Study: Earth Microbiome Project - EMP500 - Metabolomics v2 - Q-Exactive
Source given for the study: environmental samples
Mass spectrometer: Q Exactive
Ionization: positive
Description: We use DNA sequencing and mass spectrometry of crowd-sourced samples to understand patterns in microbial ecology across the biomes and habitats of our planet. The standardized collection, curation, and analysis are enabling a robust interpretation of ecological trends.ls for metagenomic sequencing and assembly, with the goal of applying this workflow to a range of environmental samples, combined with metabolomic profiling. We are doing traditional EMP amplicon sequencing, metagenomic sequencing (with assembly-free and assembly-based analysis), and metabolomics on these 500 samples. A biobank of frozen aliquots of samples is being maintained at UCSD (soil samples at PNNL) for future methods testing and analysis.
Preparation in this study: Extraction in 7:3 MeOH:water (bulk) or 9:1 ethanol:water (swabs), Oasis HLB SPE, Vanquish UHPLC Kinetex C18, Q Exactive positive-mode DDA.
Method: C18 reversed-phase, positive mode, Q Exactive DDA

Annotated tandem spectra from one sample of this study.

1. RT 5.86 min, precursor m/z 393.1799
> [81.0700,20%] <C6H9+>
> [91.0542,13%] <C7H7+>
> [109.0647,16%] <C7H9O+>
> [119.0854,18%] <C9H11+>
> [129.0696,8%] <C10H9+>
> [147.0803,11%] <C10H11O+>
> [179.0678,15%] <C8H12NaO3+>
> [193.0834,23%] <C9H14NaO3+>
> [357.2033,100%] <C20H30NaO4+ (loss of HCl)>
> [393.1797,44%] <C20H31ClNaO4+ (precursor)>
Result: Likely formula C20H31ClO4 ([M+Na]+, ion C20H31ClNaO4+). Confidence 0.94.
Candidates for C20H31ClO4 [M+Na]+, with the chance of each: 0.09 CCC=CCC=CCC(O)C=CC(Cl)C(O)CC=CCCCC(=O)O | 0.05 CCC=CCC=CCC(O)C(Cl)C=CC(O)CC=CCCCC(=O)O | 0.04 CCC(Cl)C1CC2OC2C1C=CCC1OC1CCCCCCC(=O)O (in silico) | 0.82 something else

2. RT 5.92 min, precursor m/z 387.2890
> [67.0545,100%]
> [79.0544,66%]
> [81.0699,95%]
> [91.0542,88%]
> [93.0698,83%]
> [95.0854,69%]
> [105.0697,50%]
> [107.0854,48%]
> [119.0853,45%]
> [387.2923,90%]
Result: Unassigned.

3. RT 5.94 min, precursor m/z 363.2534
> [67.0545,84%] <C5H7+>
> [69.0701,40%] <C5H9+>
> [79.0544,48%] <C6H7+>
> [81.0700,100%] <C6H9+>
> [91.0542,25%] <C7H7+>
> [93.0698,77%] <C7H9+>
> [95.0854,80%] <C7H11+>
> [107.0855,45%] <C8H11+>
> [109.1012,31%] <C8H13+>
> [121.1010,36%] <C9H13+>
Result: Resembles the [M+H-H2O]+ spectrum of Prostaglandin H1 (CCCCCC(O)C=CC1C2CC(OO2)C1CCCCCCC(=O)O, m/z 337.2373); the precursor differs by +C2H2. 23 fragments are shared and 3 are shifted. That gives C22H35O4+. Reads as C2H2 more (two carbons and a double bond). The scaffold is a hypothesis.

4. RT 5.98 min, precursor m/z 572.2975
> [67.0546,25%] <C5H7+>
> [79.0544,19%] <C6H7+>
> [81.0700,24%] <C6H9+>
> [91.0542,21%] <C7H7+>
> [93.0699,22%] <C7H9+>
> [95.0855,19%] <C7H11+>
> [105.0698,14%] <C8H9+>
> [107.0855,11%] <C8H11+>
> [119.0855,13%] <C9H11+>
> [387.2892,100%] <C25H39O3+ (loss of C3H8NO6P)>
Result: Composition C28H47NO9P+; not identified further. Confidence 0.93.

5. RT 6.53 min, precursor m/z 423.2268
> [107.0857,5%] <C8H11+>
> [173.1320,6%] <C13H17+>
> [179.1430,5%] <C12H19O+>
> [273.1455,24%] <C15H22NaO3+ (loss of C7H15ClO)>
> [331.2630,6%] <C22H35O2+ (loss of H2ClNaO2)>
> [369.2422,8%]
> [387.2502,100%] <C22H36NaO4+ (loss of HCl)>
> [389.2644,21%]
> [423.2264,36%] <C22H37ClNaO4+ (precursor)>
Result: Likely formula C22H37ClO4 ([M+Na]+, ion C22H37ClNaO4+). Class: Fatty Acyls. Confidence 0.95.
Candidates for C22H37ClO4 [M+Na]+, with the chance of each: 0.20 nocloprost, CCCCC(C)(C)C(O)C=CC1C(O)CC(Cl)C1CC=CCCCC(=O)O | 0.12 CCCCCC(C)(O)C=CC1C(O)CC(Cl)C1CC=CCCCC(=O)OC | 0.68 something else

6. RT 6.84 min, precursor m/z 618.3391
> [69.0702,11%] <C5H9+>
> [88.0392,11%] <C3H6NO2+>
> [119.0853,13%] <C9H11+>
> [133.1008,15%] <C10H13+>
> [175.1477,17%] <C13H19+>
> [179.1427,33%] <C12H19O+>
> [317.2479,16%] <C21H33O2+>
> [359.2939,30%] <C24H39O2+>
> [377.3046,10%] <C24H41O3+>
> [433.3304,100%] <C27H45O4+ (loss of C3H8NO6P)>
Result: [M+H]+ of PS 24:3, C30H52NO10P (rule-based lipid annotation).

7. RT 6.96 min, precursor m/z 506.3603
> [81.0699,7%] <C6H9+>
> [86.0964,95%] <C5H12N+>
> [104.1068,9%] <C5H14NO+>
> [124.9997,25%] <C2H6O4P+>
> [152.0563,16%]
> [163.0153,39%] <C5H8O4P+>
> [166.0625,20%] <C5H13NO3P+>
> [184.0727,6%] <C5H15NO4P+>
> [447.2853,15%] <C23H44O6P+ (loss of C3H9N)>
> [506.3599,100%] <C26H53NO6P+ (precursor)>
Result: Composition C26H53NO6P+; not identified further. Confidence 1.00.

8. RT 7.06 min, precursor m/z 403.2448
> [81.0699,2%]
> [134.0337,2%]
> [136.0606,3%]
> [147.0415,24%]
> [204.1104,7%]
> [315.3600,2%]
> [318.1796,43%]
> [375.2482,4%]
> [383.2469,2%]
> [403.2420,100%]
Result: Not annotated.

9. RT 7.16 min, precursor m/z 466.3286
> [84.0808,9%] <C5H10N+>
> [155.0101,6%] <C3H8O5P+>
> [294.3152,100%] <C20H40N+ (loss of C3H9O6P)>
> [312.3258,46%] <C20H42NO+ (loss of C3H7O5P)>
> [392.2934,4%] <C20H43NO4P+ (loss of C3H6O2)>
> [448.3182,17%] <C23H47NO5P+ (loss of H2O)>
> [466.3284,16%] <C23H49NO6P+ (precursor)>
Result: Composition C23H49NO6P+; not identified further. Confidence 1.00.

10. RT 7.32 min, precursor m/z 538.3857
> [60.0811,6%] <C3H10N+>
> [86.0964,21%] <C5H12N+>
> [104.1068,86%] <C5H14NO+>
> [116.0705,11%] <C5H10NO2+>
> [124.9999,8%] <C2H6O4P+>
> [184.0731,100%] <C5H15NO4P+>
> [538.3866,8%] <C27H57NO7P+ (precursor)>
Result: Fragments are those of a lysophosphatidylcholine. Mass fits LPC 19:0, C27H56NO7P, as [M+H]+. The spectrum gives chain length, not branching or attachment site.

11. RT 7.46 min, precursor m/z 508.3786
> [81.0699,9%] <C6H9+>
> [86.0963,14%] <C5H12N+>
> [104.1068,21%] <C5H14NO+>
> [168.0783,46%] <C9H12O3+•>
> [266.1916,15%]
> [268.1335,19%] <C17H18NO2+>
> [378.2407,9%]
> [380.2575,15%] <C25H34NO2+ (loss of C8H16O)>
> [490.3680,83%] <C33H48NO2+ (loss of H2O)>
> [508.3789,100%] <C33H50NO3+ (precursor)>
Result: Formula C33H49NO3 ([M+H]+), rings plus double bonds: 10. No structure assigned.

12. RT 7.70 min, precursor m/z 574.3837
> [86.0964,16%] <C5H12N+>
> [104.1068,100%] <C5H14NO+>
> [146.9814,14%] <C2H5NaO4P+>
> [369.3362,5%] <C23H45O3+>
> [515.3098,22%] <C25H49NaO7P+ (loss of C3H9N)>
> [574.3819,4%] <C28H58NNaO7P+ (precursor)>
Result: Likely formula C28H58NO7P ([M+Na]+, ion C28H58NNaO7P+). Confidence 1.00.

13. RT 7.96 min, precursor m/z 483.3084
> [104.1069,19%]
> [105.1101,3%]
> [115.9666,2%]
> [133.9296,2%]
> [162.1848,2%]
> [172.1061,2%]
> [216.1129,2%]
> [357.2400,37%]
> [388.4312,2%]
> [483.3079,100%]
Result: Unassigned.

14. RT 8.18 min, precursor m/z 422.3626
> [57.0703,17%] <C4H9+>
> [71.0857,12%] <C5H11+>
> [85.1012,7%] <C6H13+>
> [95.9170,4%]
> [96.0442,32%] <C5H6NO+>
> [98.0601,5%] <C5H8NO+>
> [171.2163,3%]
> [364.3583,18%] <C24H46NO+ (loss of C2H2O2)>
> [422.3619,100%] <C26H48NO3+ (precursor)>
Result: Composition C26H48NO3+; not identified further. Confidence 0.96.

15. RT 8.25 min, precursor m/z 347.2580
> [81.0699,7%] <C6H9+>
> [95.0852,7%] <C7H11+>
> [97.0646,8%] <C6H9O+>
> [121.1010,12%] <C9H13+>
> [135.0802,54%] <C9H11O+>
> [149.0959,12%] <C10H13O+ (loss of C12H22O2)>
> [177.1272,24%] <C12H17O+ (loss of C10H18O2)>
> [191.1424,8%] <C13H19O+ (loss of C9H16O2)>
> [291.1951,12%]
> [347.2575,100%] <C22H35O3+ (precursor)>
Result: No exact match. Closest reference: FA 18:4 ethyl ester ([M+H]+ 305.2475), shifted by +42.0106 (+C2H2O). 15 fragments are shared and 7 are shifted. So [M+H]+ of C22H34O3. Treat the relationship as a lead only.
